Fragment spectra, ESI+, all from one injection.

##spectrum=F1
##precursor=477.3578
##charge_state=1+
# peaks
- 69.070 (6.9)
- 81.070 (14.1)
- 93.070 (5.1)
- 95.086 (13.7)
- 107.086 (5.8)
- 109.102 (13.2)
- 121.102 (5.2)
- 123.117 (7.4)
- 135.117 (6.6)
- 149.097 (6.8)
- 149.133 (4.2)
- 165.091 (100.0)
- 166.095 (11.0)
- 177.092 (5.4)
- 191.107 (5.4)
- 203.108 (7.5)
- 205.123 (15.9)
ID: Composition C29H49O5+; not identified further. Class: Prenol lipids. It comes off at 4.9 min.
Annotated peaks: 69.070: C5H9+ | 81.070: C6H9+ | 93.070: C7H9+ | 95.086: C7H11+ | 107.086: C8H11+ | 109.102: C8H13+ | 121.102: C9H13+ | 123.117: C9H15+ | 135.117: C10H15+ | 149.097: C10H13O+ | 149.133: C11H17+ | 165.091: C10H13O2+ | 177.092: C11H13O2+ | 191.107: C12H15O2+ | 203.108: C13H15O2+ | 205.123: C13H17O2+

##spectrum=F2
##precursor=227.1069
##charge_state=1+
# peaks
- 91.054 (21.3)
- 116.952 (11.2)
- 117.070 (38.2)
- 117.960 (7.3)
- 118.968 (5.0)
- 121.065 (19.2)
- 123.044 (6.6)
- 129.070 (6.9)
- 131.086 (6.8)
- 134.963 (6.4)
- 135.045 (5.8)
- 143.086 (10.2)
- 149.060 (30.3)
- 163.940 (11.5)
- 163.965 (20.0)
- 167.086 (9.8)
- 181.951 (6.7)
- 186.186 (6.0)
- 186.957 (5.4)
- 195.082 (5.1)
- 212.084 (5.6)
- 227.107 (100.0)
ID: Composition C15H15O2+; not identified further. Class: Stilbenes. It comes off at 4.8 min.
Annotated peaks: 91.054: C7H7+ (C8H8O2 lost) | 117.070: C9H9+ (C6H6O2 lost) | 121.065: C8H9O+ (C7H6O lost) | 123.044: C7H7O2+ (C8H8 lost) | 129.070: C10H9+ (C5H6O2 lost) | 131.086: C10H11+ (C5H4O2 lost) | 135.045: C8H7O2+ (C7H8 lost) | 143.086: C11H11+ (C4H4O2 lost) | 149.060: C9H9O2+ (C6H6 lost) | 167.086: C13H11+ (C2H4O2 lost) | 195.082: C14H11O+ (CH4O lost) | 212.084: C14H12O2+• | 227.107: C15H15O2+ precursor

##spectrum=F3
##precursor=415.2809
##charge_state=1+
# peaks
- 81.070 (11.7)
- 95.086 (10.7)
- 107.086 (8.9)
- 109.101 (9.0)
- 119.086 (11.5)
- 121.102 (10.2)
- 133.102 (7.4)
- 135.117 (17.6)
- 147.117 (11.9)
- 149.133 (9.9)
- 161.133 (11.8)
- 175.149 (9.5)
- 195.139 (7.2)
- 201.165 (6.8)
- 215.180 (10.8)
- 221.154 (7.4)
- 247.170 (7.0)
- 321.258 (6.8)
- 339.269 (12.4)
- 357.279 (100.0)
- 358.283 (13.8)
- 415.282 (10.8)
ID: [M+Na]+, C24H40O4, CC(CCC(=O)O)C1CCC2C3CCC4CC(O)CCC4(C)C3CC(O)C12C, Deoxycholic acid [level 2] Alternative with the same formula: Isodeoxycholic acid (CC(CCC(=O)O)C1CCC2C3C(O)CC4CCCCC4(C)C3CC(O)C12C). Belongs to Steroids and steroid derivatives. It comes off at 4.9 min.
Annotated peaks: 95.086: C7H11+ | 107.086: C8H11+ | 109.101: C8H13+ | 119.086: C9H11+ | 121.102: C9H13+ | 133.102: C10H13+ | 135.117: C10H15+ | 147.117: C11H15+ | 149.133: C11H17+ | 161.133: C12H17+ | 175.149: C13H19+ | 195.139: C12H19O2+ | 201.165: C15H21+ | 215.180: C16H23+ | 221.154: C14H21O2+ (C10H19NaO2 lost) | 247.170: C16H23O2+ (C8H17NaO2 lost) | 321.258: C24H33+ (H7NaO4 lost) | 339.269: C24H35O+ (H5NaO3 lost) | 357.279: C24H37O2+ (H3NaO2 lost) | 415.282: C24H40NaO4+ precursor

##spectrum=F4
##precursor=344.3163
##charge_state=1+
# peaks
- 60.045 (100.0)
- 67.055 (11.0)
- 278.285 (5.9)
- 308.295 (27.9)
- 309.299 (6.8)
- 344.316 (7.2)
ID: C20H42NO3+; most likely C20H41NO3 as [M+H]+. No structure assigned. It comes off at 4.9 min.
Annotated peaks: 60.045: C2H6NO+ | 67.055: C5H7+ | 278.285: C19H36N+ (CH6O3 lost) | 308.295: C20H38NO+ (2 H2O lost) | 344.316: C20H42NO3+ precursor

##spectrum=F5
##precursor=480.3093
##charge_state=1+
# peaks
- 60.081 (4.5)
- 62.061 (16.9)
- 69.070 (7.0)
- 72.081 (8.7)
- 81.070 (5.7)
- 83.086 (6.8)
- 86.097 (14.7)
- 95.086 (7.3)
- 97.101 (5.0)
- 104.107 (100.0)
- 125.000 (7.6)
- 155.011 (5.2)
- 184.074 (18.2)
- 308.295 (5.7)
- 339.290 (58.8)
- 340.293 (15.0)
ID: Composition C23H47NO7P+; not identified further. Class: Glycerophospholipids. It comes off at 5.2 min.
Annotated peaks: 60.081: C3H10N+ | 62.061: C2H8NO+ | 69.070: C5H9+ | 72.081: C4H10N+ | 81.070: C6H9+ | 83.086: C6H11+ | 86.097: C5H12N+ | 95.086: C7H11+ | 97.101: C7H13+ | 104.107: C5H14NO+ | 125.000: C2H6O4P+ | 155.011: C3H8O5P+ | 184.074: C5H15NO4P+ | 308.295: C20H38NO+ (C3H9O6P lost) | 339.290: C21H39O3+ (C2H8NO4P lost)

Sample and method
Source: Mus musculus
Acquired on: Q-Exactive
Material: feces
Project: assorted dataset
